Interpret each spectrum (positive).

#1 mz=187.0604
[187.061=1.000 <precursor> | 85.029=0.949 <C4H5O2+ (loss of C4H6O3)> | 81.034=0.718 <C5H5O+ (loss of C3H6O4)> | 69.034=0.528 <C4H5O+ (loss of C4H6O4)> | 127.039=0.501 <C6H7O3+ (loss of C2H4O2)> | 170.060=0.476 | 109.029=0.205 <C6H5O2+ (loss of C2H6O3)> | 99.045=0.205 <C5H7O2+ (loss of C3H4O3)> | 142.065=0.142 | 97.029=0.132 <C5H5O2+ (loss of C3H6O3)> | 83.013=0.110 <C4H3O2+ (loss of C4H8O3)> | 128.043=0.071 | 82.037=0.069 | 146.060=0.064]
Assignment: The ion is C8H11O5+. It comes off at 341 s.
Chance of each structure: CC(=O)OC1C2OCC(O2)C(O)C1O as [M+H-H2O]+ (0.15); CC(=O)OC1C(O)C2COC(O2)C1O as [M+H-H2O]+ (0.12); CC(=O)OC1C2OCC(O2)C2OC21 as [M+H]+ (0.03); other (0.70)

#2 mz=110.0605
[110.061=1.000 <precursor> | 83.050=0.161 <C5H7O+ (loss of HCN)> | 82.066=0.088 <C5H8N+ (loss of CO)> | 55.055=0.072 <C4H7+ (loss of C2HNO)> | 68.050=0.070 <C4H6N+ (loss of C2H2O)> | 83.061=0.033 | 65.039=0.032 <C5H5+ (loss of CH3NO)> | 69.034=0.026 <C4H5O+ (loss of C2H3N)> | 82.053=0.020 | 94.029=0.016 <C5H4NO+ (loss of CH4)> | 67.042=0.016 | 67.055=0.014 <C5H7+ (loss of HNCO)> | 80.050=0.013 <C5H6N+ (loss of CH2O)> | 93.045=0.011]
Assignment: The ion is C6H8NO+. It comes off at 275 s.

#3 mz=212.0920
[212.092=1.000 <precursor> | 98.061=0.828 <C5H8NO+ (loss of C5H6O3)> | 194.082=0.684 <C10H12NO3+ (loss of H2O)> | 166.087=0.407 <C9H12NO2+ (loss of CH2O2)> | 70.066=0.355 <C4H8N+ (loss of C6H6O4)> | 88.076=0.342 <C4H10NO+ (loss of C6H4O3)> | 136.076=0.299 <C8H10NO+ (loss of C2H4O3)> | 180.012=0.280 | 99.045=0.277 <C5H7O2+ (loss of C5H7NO2)> | 125.060=0.256 <C7H9O2+ (loss of C3H5NO2)> | 107.050=0.234 <C7H7O+ (loss of C3H7NO3)> | 85.029=0.231 <C4H5O2+ (loss of C6H9NO2)> | 91.055=0.222 <C7H7+ (loss of C3H7NO4)> | 84.082=0.221 <C5H10N+ (loss of C5H4O4)>]
Assignment: The ion is C10H14NO4+. It comes off at 325 s.

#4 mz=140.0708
[140.071=1.000 <precursor> | 122.061=0.520 <C7H8NO+ (loss of H2O)> | 95.086=0.439 | 81.034=0.312 <C5H5O+ (loss of C2H5NO)> | 123.081=0.258 | 97.085=0.241 | 94.066=0.222 <C6H8N+ (loss of CH2O2)> | 95.050=0.220 <C6H7O+ (loss of CH3NO)> | 112.076=0.214 <C6H10NO+ (loss of CO)> | 123.045=0.189 <C7H7O2+ (loss of NH3)> | 116.973=0.182 | 67.055=0.179 <C5H7+ (loss of C2H3NO2)> | 138.056=0.158 | 81.071=0.155 <C6H9+ (loss of CHNO2)>]
Assignment: The ion is C7H10NO2+. It comes off at 230 s.

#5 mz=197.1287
[154.086=1.000 <C8H12NO2+ (loss of C2H5N)> | 108.081=0.568 <C7H10N+ (loss of C3H7NO2)> | 197.129=0.498 <precursor> | 151.039=0.483 | 179.118=0.458 <C10H15N2O+ (loss of H2O)> | 156.102=0.353 <C8H14NO2+ (loss of C2H3N)> | 180.103=0.177 <C10H14NO2+ (loss of NH3)> | 72.082=0.173 <C4H10N+ (loss of C6H7NO2)> | 179.070=0.173 | 137.060=0.158 <C8H9O2+ (loss of C2H8N2)> | 70.066=0.157 <C4H8N+ (loss of C6H9NO2)> | 73.029=0.146 <C3H5O2+ (loss of C7H12N2)> | 155.090=0.137 | 125.060=0.130 <C7H9O2+ (loss of C3H8N2)>]
Assignment: The ion is C10H17N2O2+. It comes off at 325 s.

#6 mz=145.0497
[85.029=1.000 <C4H5O2+ (loss of C2H4O2)> | 128.071=0.809 | 81.034=0.741 <C5H5O+ (loss of CH2O2 + H2O)> | 99.045=0.737 <C5H7O2+ (loss of CH2O2)> | 110.061=0.505 | 69.034=0.472 <C4H5O+ (loss of C2H4O3)> | 83.050=0.447 <C5H7O+ (loss of CH2O3)> | 111.045=0.445 | 100.076=0.426 | 127.040=0.345 <C6H7O3+ (loss of H2O)> | 145.050=0.340 <precursor> | 82.066=0.330 | 129.055=0.314 | 72.045=0.290]
Assignment: The ion is C6H9O4+. It comes off at 257 s.

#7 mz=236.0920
[107.050=1.000 <C7H7O+ (loss of C5H7NO3)> | 151.123=0.207 | 108.053=0.117 | 142.050=0.085 <C6H8NO3+ (loss of C6H6O)> | 84.045=0.064 <C4H6NO+ (loss of C8H8O3)> | 114.055=0.062 <C5H8NO2+ (loss of C7H6O2)> | 130.050=0.056 <C5H8NO3+ (loss of C7H6O)> | 236.092=0.044 <precursor> | 87.045=0.033]
Assignment: The ion is C12H14NO4+. It comes off at 292 s.

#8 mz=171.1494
[171.149=1.000 <precursor> | 89.072=0.865 <C3H9N2O+ (loss of C6H10)> | 72.045=0.661 <C3H6NO+ (loss of C6H13N)> | 83.086=0.213 <C6H11+ (loss of C3H8N2O)> | 126.055=0.203 | 126.092=0.145 <C7H12NO+ (loss of C2H7N)> | 148.977=0.120 | 154.086=0.108 | 84.081=0.083 <C5H10N+ (loss of C4H9NO)> | 55.055=0.070 <C4H7+ (loss of C5H12N2O)> | 111.044=0.059 | 98.061=0.055 <C5H8NO+ (loss of C4H11N)> | 125.060=0.050 | 112.076=0.045 <C6H10NO+ (loss of C3H9N)>]
Assignment: Ion C9H19N2O+, likely [M+H]+ of C9H18N2O; structure open. It comes off at 296 s.
Chance of each structure for C9H18N2O [M+H]+: 3-Cyclohexyl-1,1-dimethylurea, CN(C)C(=O)NC1CCCCC1 (0.19); other (0.81)

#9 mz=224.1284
[99.045=1.000 <C5H7O2+ (loss of C7H11NO)> | 149.096=0.443 <C10H13O+ (loss of C2H5NO2)> | 224.128=0.389 <precursor> | 107.086=0.325 <C8H11+ (loss of C4H7NO3)> | 183.138=0.314 | 109.065=0.310 <C7H9O+ (loss of C5H9NO2)> | 121.065=0.268 <C8H9O+ (loss of C4H9NO2)> | 123.081=0.263 <C8H11O+ (loss of C4H7NO2)> | 167.107=0.249 <C10H15O2+ (loss of C2H3NO)> | 208.061=0.233 | 71.050=0.222 <C4H7O+ (loss of C8H11NO2)> | 93.071=0.193 <C7H9+ (loss of C5H9NO3)> | 121.102=0.167 <C9H13+ (loss of C3H5NO3)> | 165.055=0.159 <C9H9O3+ (loss of C3H9N)>]
Assignment: The ion is C12H18NO3+. It comes off at 359 s.

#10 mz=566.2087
[107.050=1.000 <C7H7O+> | 101.024=0.485 <C4H5O3+> | 85.029=0.415 <C4H5O2+> | 263.077=0.359 <C10H15O8+> | 127.039=0.345 <C6H7O3+> | 119.034=0.273 <C4H7O4+> | 145.050=0.181 <C6H9O4+> | 97.029=0.176 <C5H5O2+> | 91.055=0.167 <C7H7+> | 109.029=0.131 <C6H5O2+> | 179.070=0.099 <C10H11O3+> | 69.034=0.089 <C4H5O+> | 245.065=0.088 | 81.034=0.083 <C5H5O+>]
Assignment: Ion C23H36NO15+, likely [M+NH4]+ of C23H32O15; structure open. It comes off at 352 s.

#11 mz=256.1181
[121.065=1.000 <C8H9O+ (loss of C4H9NO4)> | 95.086=0.511 <C7H11+ (loss of C5H7NO5)> | 256.119=0.483 <precursor> | 239.165=0.405 | 93.071=0.393 <C7H9+ (loss of C5H9NO5)> | 221.154=0.386 | 228.103=0.292 | 81.071=0.274 <C6H9+ (loss of C6H9NO5)> | 119.086=0.253 <C9H11+ (loss of C3H7NO5)> | 175.149=0.248 | 101.060=0.230 <C5H9O2+ (loss of C7H9NO3)> | 67.055=0.223 <C5H7+ (loss of C7H11NO5)> | 203.144=0.212 | 97.029=0.200 <C5H5O2+ (loss of C7H13NO3)>]
Assignment: The ion is C12H18NO5+. It comes off at 357 s.

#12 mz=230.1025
[98.061=1.000 <C5H8NO+ (loss of C5H8O4)> | 194.081=0.636 <C10H12NO3+ (loss of 2 H2O)> | 86.061=0.591 <C4H8NO+ (loss of C6H8O4)> | 230.103=0.545 <precursor> | 212.093=0.481 <C10H14NO4+ (loss of H2O)> | 97.029=0.479 <C5H5O2+ (loss of C5H11NO3)> | 213.067=0.444 | 69.034=0.406 <C4H5O+ (loss of C6H11NO4)> | 81.034=0.361 <C5H5O+ (loss of C5H11NO4)> | 127.039=0.272 <C6H7O3+ (loss of C4H9NO2)> | 70.066=0.266 <C4H8N+ (loss of C6H8O5)> | 212.128=0.243 | 182.081=0.241 <C9H12NO3+ (loss of CH4O2)> | 130.065=0.236 <C9H8N+ (loss of CH8O5)>]
Assignment: The ion is C10H16NO5+. It comes off at 257 s.

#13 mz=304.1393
[107.050=1.000 <C7H7O+ (loss of C6H15NO6)> | 122.072=0.167 | 277.119=0.156 | 148.039=0.142 | 152.070=0.119 <C8H10NO2+ (loss of C5H12O5)> | 108.053=0.111 | 259.108=0.100 | 105.070=0.086 <C8H9+ (loss of C5H13NO7)> | 179.118=0.082 | 146.060=0.078 | 126.055=0.072 | 108.045=0.034]
Assignment: Ion C13H22NO7+, likely [M+NH4]+ of C13H18O7; structure open. It comes off at 287 s.
Chance of each structure for C13H18O7 [M+NH4]+: Salicin, OCc1ccccc1OC1OC(CO)C(O)C(O)C1O (0.07); Gastrodin, OCc1ccc(OC2OC(CO)C(O)C(O)C2O)cc1 (0.05); 2-hydroxybenzyl beta-d-glucopyranoside, OCC1OC(OCc2ccccc2O)C(O)C(O)C1O (0.03); other (0.85)

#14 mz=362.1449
[123.045=1.000 <C7H7O2+> | 110.072=0.522 | 156.077=0.323 | 137.060=0.267 <C8H9O2+> | 167.071=0.226 <C9H11O3+ (loss of C6H13NO6)> | 205.071=0.183 <C8H13O6+ (loss of C7H11NO3)> | 183.102=0.163 <C10H15O3+ (loss of C5H9NO6)> | 85.029=0.137 <C4H5O2+> | 127.039=0.133 <C6H7O3+> | 109.029=0.122 <C6H5O2+> | 187.061=0.117 <C8H11O5+ (loss of C7H13NO4)> | 133.065=0.103 <C9H9O+> | 124.048=0.089 | 69.034=0.084 <C4H5O+>]
Assignment: Ion C15H24NO9+, likely [M+NH4]+ of C15H20O9; structure open. Class: Organooxygen compounds. It comes off at 337 s.

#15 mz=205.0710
[85.029=1.000 <C4H5O2+ (loss of C4H8O4)> | 149.024=0.879 | 188.071=0.872 | 97.029=0.775 <C5H5O2+ (loss of C3H8O4)> | 69.034=0.711 <C4H5O+ (loss of C4H8O5)> | 160.076=0.693 | 81.034=0.674 <C5H5O+ (loss of C3H8O5)> | 127.039=0.524 <C6H7O3+ (loss of C2H6O3)> | 116.053=0.521 | 109.029=0.518 <C6H5O2+ (loss of C2H8O4)> | 150.092=0.417 | 118.066=0.294 | 99.045=0.254 <C5H7O2+ (loss of C3H6O4)> | 146.061=0.212]
Assignment: The ion is C8H13O6+. It comes off at 308 s.

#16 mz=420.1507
[107.050=1.000 <C7H7O+> | 195.066=0.480 <C10H11O4+> | 161.060=0.324 <C10H9O2+> | 85.029=0.308 <C4H5O2+> | 241.072=0.240 <C11H13O6+ (loss of C6H13NO5)> | 205.051=0.235 <C11H9O4+> | 127.039=0.229 <C6H7O3+> | 385.112=0.221 | 70.066=0.214 | 97.029=0.214 <C5H5O2+> | 167.071=0.208 <C9H11O3+> | 145.050=0.184 <C6H9O4+> | 213.123=0.175 | 133.065=0.150 <C9H9O+>]
Assignment: The ion is C17H26NO11+. It comes off at 290 s.

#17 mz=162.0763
[85.029=1.000 <C4H5O2+ (loss of C2H7NO2)> | 144.066=0.524 <C6H10NO3+ (loss of H2O)> | 69.034=0.309 <C4H5O+ (loss of C2H7NO3)> | 131.050=0.308 | 60.045=0.262 <C2H6NO+ (loss of C4H6O3)> | 162.077=0.241 <precursor> | 97.029=0.212 <C5H5O2+ (loss of CH7NO2)> | 86.024=0.184 <C3H4NO2+ (loss of C3H8O2)> | 103.055=0.146 | 126.055=0.137 <C6H8NO2+ (loss of 2 H2O)> | 127.039=0.132 <C6H7O3+ (loss of H2O + NH3)> | 116.071=0.129 <C5H10NO2+ (loss of CH2O2)> | 81.034=0.120 <C5H5O+ (loss of CH7NO3)> | 61.029=0.118 <C2H5O2+ (loss of C4H7NO2)>]
Assignment: The ion is C6H12NO4+. It comes off at 321 s.
Chance of each structure: 2-amino-3,4,5,6-tetrahydroxyhexanal, NC(C=O)C(O)C(O)C(O)CO as [M+H-H2O]+ (0.11); Glucosamine, NC1C(O)OC(CO)C(O)C1O as [M+H-H2O]+ (0.05); 3-amino-2,3-dideoxy-scyllo-inosose, NC1CC(=O)C(O)C(O)C1O as [M+H]+ (0.03); other (0.81)

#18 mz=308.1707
[129.092=1.000 <C7H13O2+ (loss of C6H13NO5)> | 111.081=0.271 <C7H11O+ (loss of C6H15NO6)> | 83.086=0.172 <C6H11+> | 203.103=0.119 | 308.172=0.114 <precursor> | 130.095=0.104 | 55.019=0.100 <C3H3O+> | 150.092=0.090 <C9H12NO+ (loss of C4H14O6)> | 120.081=0.073 | 85.029=0.070 <C4H5O2+> | 195.077=0.059 | 69.071=0.057 <C5H9+> | 208.098=0.055 <C11H14NO3+ (loss of C2H12O4)> | 248.140=0.055]
Assignment: Ion C13H26NO7+, likely [M+NH4]+ of C13H22O7; structure open. It comes off at 290 s.

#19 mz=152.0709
[152.071=1.000 <precursor> | 125.060=0.482 <C7H9O2+ (loss of HCN)> | 79.055=0.278 <C6H7+ (loss of C2H3NO2)> | 93.071=0.272 <C7H9+ (loss of CHNO2)> | 134.061=0.256 <C8H8NO+ (loss of H2O)> | 107.050=0.251 <C7H7O+ (loss of CH3NO)> | 107.086=0.227 | 95.050=0.218 <C6H7O+ (loss of C2H3NO)> | 111.044=0.193 <C6H7O2+ (loss of C2H3N)> | 110.061=0.188 <C6H8NO+ (loss of C2H2O)> | 124.076=0.170 <C7H10NO+ (loss of CO)> | 96.081=0.164 <C6H10N+ (loss of C2O2)> | 135.081=0.155 | 97.066=0.151 <C6H9O+ (loss of C2HNO)>]
Assignment: The ion is C8H10NO2+. Possibly formed in the source. It comes off at 291 s.

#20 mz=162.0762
[144.066=1.000 <C6H10NO3+ (loss of H2O)> | 85.029=0.857 <C4H5O2+ (loss of C2H7NO2)> | 134.060=0.746 | 131.050=0.739 | 106.066=0.647 | 162.076=0.494 <precursor> | 60.045=0.469 <C2H6NO+ (loss of C4H6O3)> | 103.055=0.340 | 86.024=0.334 <C3H4NO2+ (loss of C3H8O2)> | 69.034=0.312 <C4H5O+ (loss of C2H7NO3)> | 126.055=0.293 <C6H8NO2+ (loss of 2 H2O)> | 97.029=0.257 <C5H5O2+ (loss of CH7NO2)> | 116.071=0.201 <C5H10NO2+ (loss of CH2O2)> | 98.061=0.200 <C5H8NO+ (loss of CH2O2 + H2O)>]
Assignment: The ion is C6H12NO4+. It comes off at 275 s.
Chance of each structure: 2-amino-3,4,5,6-tetrahydroxyhexanal, NC(C=O)C(O)C(O)C(O)CO as [M+H-H2O]+ (0.11); Glucosamine, NC1C(O)OC(CO)C(O)C1O as [M+H-H2O]+ (0.05); 3-amino-2,3-dideoxy-scyllo-inosose, NC1CC(=O)C(O)C(O)C1O as [M+H]+ (0.03); other (0.81)

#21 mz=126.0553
[126.055=1.000 <precursor> | 108.045=0.420 <C6H6NO+ (loss of H2O)> | 81.034=0.128 <C5H5O+ (loss of CH3NO)> | 109.029=0.113 <C6H5O2+ (loss of NH3)> | 69.034=0.107 <C4H5O+ (loss of C2H3NO)> | 85.029=0.071 <C4H5O2+ (loss of C2H3N)> | 80.050=0.063 <C5H6N+ (loss of CH2O2)> | 97.029=0.048 <C5H5O2+ (loss of CH3N)> | 109.048=0.048 | 99.044=0.047 <C5H7O2+ (loss of HCN)> | 71.050=0.032 <C4H7O+ (loss of C2HNO)> | 53.039=0.028 <C4H5+ (loss of C2H3NO2)> | 81.071=0.026 | 67.019=0.026 <C4H3O+ (loss of C2H5NO)>]
Assignment: The ion is C6H8NO2+. It comes off at 348 s.

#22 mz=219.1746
[219.175=1.000 <precursor> | 159.117=0.248 <C12H15+ (loss of C3H8O)> | 201.164=0.214 <C15H21+ (loss of H2O)> | 109.102=0.172 <C8H13+ (loss of C7H10O)> | 145.102=0.167 <C11H13+ (loss of C4H10O)> | 117.070=0.160 <C9H9+ (loss of C6H14O)> | 203.144=0.160 <C14H19O+ (loss of CH4)> | 119.086=0.135 <C9H11+ (loss of C6H12O)> | 107.086=0.134 <C8H11+ (loss of C7H12O)> | 202.085=0.127 | 81.071=0.124 <C6H9+ (loss of C9H14O)> | 105.070=0.121 <C8H9+ (loss of C7H14O)> | 131.086=0.118 <C10H11+ (loss of C5H12O)> | 95.086=0.118 <C7H11+ (loss of C8H12O)>]
Assignment: The ion is C15H23O+. It comes off at 330 s.

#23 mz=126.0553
[126.055=1.000 <precursor> | 108.045=0.456 <C6H6NO+ (loss of H2O)> | 81.034=0.171 <C5H5O+ (loss of CH3NO)> | 69.034=0.160 <C4H5O+ (loss of C2H3NO)> | 109.029=0.148 <C6H5O2+ (loss of NH3)> | 80.050=0.066 <C5H6N+ (loss of CH2O2)> | 109.048=0.062 | 99.045=0.056 <C5H7O2+ (loss of HCN)> | 97.029=0.042 <C5H5O2+ (loss of CH3N)> | 81.071=0.036 | 71.050=0.033 <C4H7O+ (loss of C2HNO)> | 85.029=0.031 <C4H5O2+ (loss of C2H3N)> | 55.019=0.029 <C3H3O+ (loss of C3H5NO)> | 53.040=0.027 <C4H5+ (loss of C2H3NO2)>]
Assignment: Ion C6H8NO2+, likely [M+H]+ of C6H7NO2; structure open. It comes off at 252 s.
Chance of each structure for C6H7NO2 [M+H]+: 4-iminocyclohexa-1,5-diene-1,3-diol, N=C1C=CC(O)=CC1O (0.12); 4-Aminocatechol, Nc1ccc(O)c(O)c1 (0.11); 2-aminobenzene-1,3-diol, Nc1c(O)cccc1O (0.07); 3-aminobenzene-1,2-diol, Nc1cccc(O)c1O (0.05); aminohydroquinone, Nc1cc(O)ccc1O (0.04); other (0.61)

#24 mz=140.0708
[122.061=1.000 <C7H8NO+ (loss of H2O)> | 140.071=0.864 <precursor> | 81.071=0.361 <C6H9+ (loss of CHNO2)> | 95.086=0.350 | 94.066=0.297 <C6H8N+ (loss of CH2O2)> | 82.066=0.222 <C5H8N+ (loss of C2H2O2)> | 123.064=0.208 | 97.085=0.187 | 67.055=0.124 <C5H7+ (loss of C2H3NO2)> | 95.050=0.117 <C6H7O+ (loss of CH3NO)> | 80.050=0.114 <C5H6N+ (loss of C2H4O2)> | 123.081=0.111 | 81.053=0.109 | 81.034=0.101 <C5H5O+ (loss of C2H5NO)>]
Assignment: The ion is C7H10NO2+. It comes off at 282 s.

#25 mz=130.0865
[84.081=1.000 <C5H10N+ (loss of CH2O2)> | 130.087=0.479 <precursor> | 103.055=0.175 | 85.085=0.089 | 70.066=0.050 <C4H8N+ (loss of C2H4O2)> | 67.055=0.040 <C5H7+ (loss of CH5NO2)> | 95.050=0.036]
Assignment: Ion C6H12NO2+, likely [M+H]+ of C6H11NO2; structure open. It comes off at 269 s.

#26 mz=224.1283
[224.128=1.000 <precursor> | 93.070=0.544 <C7H9+ (loss of C5H9NO3)> | 165.055=0.530 <C9H9O3+ (loss of C3H9N)> | 137.060=0.309 <C8H9O2+ (loss of C4H9NO)> | 121.065=0.266 <C8H9O+ (loss of C4H9NO2)> | 136.076=0.183 <C8H10NO+ (loss of C4H8O2)> | 79.055=0.172 <C6H7+ (loss of C6H11NO3)> | 107.050=0.161 <C7H7O+ (loss of C5H11NO2)> | 91.055=0.129 <C7H7+ (loss of C5H11NO3)> | 58.066=0.117 <C3H8N+ (loss of C9H10O3)> | 163.112=0.108 <C11H15O+ (loss of CH3NO2)> | 119.050=0.096 <C8H7O+ (loss of C4H11NO2)> | 207.114=0.088 | 178.087=0.085 <C10H12NO2+ (loss of C2H6O)>]
Assignment: The ion is C12H18NO3+. It comes off at 237 s.

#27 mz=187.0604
[81.034=1.000 <C5H5O+ (loss of C3H6O4)> | 187.061=0.832 <precursor> | 85.029=0.724 <C4H5O2+ (loss of C4H6O3)> | 69.034=0.558 <C4H5O+ (loss of C4H6O4)> | 127.039=0.345 <C6H7O3+ (loss of C2H4O2)> | 146.060=0.257 | 88.022=0.237 | 109.029=0.234 <C6H5O2+ (loss of C2H6O3)> | 99.045=0.178 <C5H7O2+ (loss of C3H4O3)> | 170.081=0.146 | 97.029=0.144 <C5H5O2+ (loss of C3H6O3)> | 128.071=0.130 | 123.081=0.117 | 169.086=0.097]
Assignment: The ion is C8H11O5+. It comes off at 294 s.
Chance of each structure: CC(=O)OC1C2OCC(O2)C(O)C1O as [M+H-H2O]+ (0.15); CC(=O)OC1C(O)C2COC(O2)C1O as [M+H-H2O]+ (0.12); CC(=O)OC1C2OCC(O2)C2OC21 as [M+H]+ (0.03); other (0.70)

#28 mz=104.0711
[87.045=1.000 <C4H7O2+ (loss of NH3)> | 86.061=0.307 <C4H8NO+ (loss of H2O)> | 58.066=0.234 <C3H8N+ (loss of CH2O2)> | 69.034=0.191 <C4H5O+ (loss of H2O + NH3)> | 60.082=0.171 <C3H10N+ (loss of CO2)> | 104.071=0.160 <precursor> | 79.055=0.062 | 88.048=0.055 | 95.050=0.050 | 53.039=0.041]
Assignment: Ion C4H10NO2+, likely [M+H]+ of C4H9NO2; structure open. It comes off at 263 s.
Chance of each structure for C4H9NO2 [M+H]+: gamma-Aminobutyric acid, NCCCC(=O)O (0.36); other (0.64)

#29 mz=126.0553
[126.055=1.000 <precursor> | 108.045=0.468 <C6H6NO+ (loss of H2O)> | 81.034=0.127 <C5H5O+ (loss of CH3NO)> | 109.029=0.117 <C6H5O2+ (loss of NH3)> | 69.034=0.102 <C4H5O+ (loss of C2H3NO)> | 85.029=0.079 <C4H5O2+ (loss of C2H3N)> | 80.050=0.072 <C5H6N+ (loss of CH2O2)> | 81.071=0.071 | 109.048=0.060 | 99.045=0.041 <C5H7O2+ (loss of HCN)> | 97.029=0.034 <C5H5O2+ (loss of CH3N)> | 84.960=0.028 | 71.050=0.027 <C4H7O+ (loss of C2HNO)> | 53.039=0.027 <C4H5+ (loss of C2H3NO2)>]
Assignment: The ion is C6H8NO2+. It comes off at 298 s.

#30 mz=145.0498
[85.029=1.000 <C4H5O2+ (loss of C2H4O2)> | 69.034=0.377 <C4H5O+ (loss of C2H4O3)> | 97.029=0.364 <C5H5O2+ (loss of CH4O2)> | 81.034=0.297 <C5H5O+ (loss of CH2O2 + H2O)> | 99.045=0.208 <C5H7O2+ (loss of CH2O2)> | 128.071=0.208 | 61.029=0.165 <C2H5O2+ (loss of C4H4O2)> | 127.039=0.133 <C6H7O3+ (loss of H2O)> | 111.045=0.119 | 110.060=0.117 | 83.050=0.114 <C5H7O+ (loss of CH2O3)> | 100.076=0.101 | 145.050=0.101 <precursor> | 71.050=0.095 <C4H7O+ (loss of C2H2O3)>]
Assignment: The ion is C6H9O4+. Possibly formed in the source. It comes off at 315 s.

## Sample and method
Sample origin: Cyrtopodium glutiniferum
MS platform: Q Exactive Plus
Preparation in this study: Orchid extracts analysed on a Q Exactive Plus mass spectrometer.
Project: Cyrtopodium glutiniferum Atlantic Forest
